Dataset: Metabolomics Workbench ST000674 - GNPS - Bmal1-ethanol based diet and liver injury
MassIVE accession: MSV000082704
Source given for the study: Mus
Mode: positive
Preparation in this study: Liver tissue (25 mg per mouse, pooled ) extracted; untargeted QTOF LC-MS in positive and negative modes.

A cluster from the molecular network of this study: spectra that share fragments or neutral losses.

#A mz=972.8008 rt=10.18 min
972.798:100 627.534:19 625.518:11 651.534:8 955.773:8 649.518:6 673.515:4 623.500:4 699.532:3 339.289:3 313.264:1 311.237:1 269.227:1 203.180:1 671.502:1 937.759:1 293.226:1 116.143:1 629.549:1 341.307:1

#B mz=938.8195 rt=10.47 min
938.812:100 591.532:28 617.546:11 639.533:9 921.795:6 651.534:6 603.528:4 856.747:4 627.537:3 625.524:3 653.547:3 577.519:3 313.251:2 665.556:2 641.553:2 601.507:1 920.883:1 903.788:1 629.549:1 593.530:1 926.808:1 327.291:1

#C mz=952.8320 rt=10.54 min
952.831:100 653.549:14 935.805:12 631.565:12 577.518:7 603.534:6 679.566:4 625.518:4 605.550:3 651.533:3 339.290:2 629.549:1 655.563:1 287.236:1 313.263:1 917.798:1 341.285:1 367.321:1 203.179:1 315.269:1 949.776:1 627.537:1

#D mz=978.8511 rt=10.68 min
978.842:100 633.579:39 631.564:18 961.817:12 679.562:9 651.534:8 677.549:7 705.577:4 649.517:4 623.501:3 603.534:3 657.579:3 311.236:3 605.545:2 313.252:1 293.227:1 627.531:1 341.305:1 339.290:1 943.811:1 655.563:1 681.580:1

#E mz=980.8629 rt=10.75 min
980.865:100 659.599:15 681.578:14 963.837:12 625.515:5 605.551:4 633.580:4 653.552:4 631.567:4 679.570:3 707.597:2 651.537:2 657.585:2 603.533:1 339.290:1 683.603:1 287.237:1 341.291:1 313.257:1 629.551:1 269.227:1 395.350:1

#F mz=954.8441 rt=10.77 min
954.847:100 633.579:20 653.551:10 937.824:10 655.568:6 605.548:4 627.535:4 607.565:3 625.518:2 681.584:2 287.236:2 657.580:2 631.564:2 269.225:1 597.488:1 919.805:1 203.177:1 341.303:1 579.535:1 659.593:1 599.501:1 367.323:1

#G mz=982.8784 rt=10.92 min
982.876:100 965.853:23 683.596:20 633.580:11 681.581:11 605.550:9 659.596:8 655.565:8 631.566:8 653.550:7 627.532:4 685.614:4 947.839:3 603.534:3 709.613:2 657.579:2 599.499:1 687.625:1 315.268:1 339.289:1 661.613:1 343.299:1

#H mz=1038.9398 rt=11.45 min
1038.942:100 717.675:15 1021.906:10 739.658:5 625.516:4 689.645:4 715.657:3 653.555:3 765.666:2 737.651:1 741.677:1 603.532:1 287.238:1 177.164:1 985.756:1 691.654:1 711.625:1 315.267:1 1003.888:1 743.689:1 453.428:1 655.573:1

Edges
E to G: +2.016, +H2
D to G: +4.027, +H4
F to G: +28.034, +C2H4
C to E: +28.031, +C2H4
E to H: +58.077, +C4H10
B to E: +42.043, +C3H6
A to D: +6.050, +H6

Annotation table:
G: Fragments: 965.853 C63H113O6+, 683.596 C45H79O4+, 633.580 C41H77O4+. [M+NH4]+ of TG 60:5, C63H112O6 (rule-based lipid annotation). Sum composition; the individual chains are not resolved.
E: Fragments: 963.837 C63H111O6+, 659.599 C43H79O4+, 605.551 C39H73O4+. Level 3: TG 60:6 | C63H110O6 | [M+NH4]+. Sum composition; the individual chains are not resolved.
D: triacylglycerol; TG 60:7; C63H108O6; [M+NH4]+. Sum composition; the individual chains are not resolved.
F: Main product ions: 653.551 C43H73O4+, 633.579 C41H77O4+. triacylglycerol; TG 58:5; C61H108O6; [M+NH4]+. Sum composition; the individual chains are not resolved.
C: Peaks explained: 935.805 C61H107O6+, 653.549 C43H73O4+, 631.565 C41H75O4+, 577.518 C37H69O4+. Level 3: TG 58:6 | C61H106O6 | [M+NH4]+.
H: Ion formula probably C67H124NO6+.
B: [M+NH4]+ of TG 57:6, C60H104O6 (rule-based lipid annotation).
A: Level 3: TG 60:10 | C63H102O6 | [M+NH4]+. Only the total of carbons and double bonds is known.
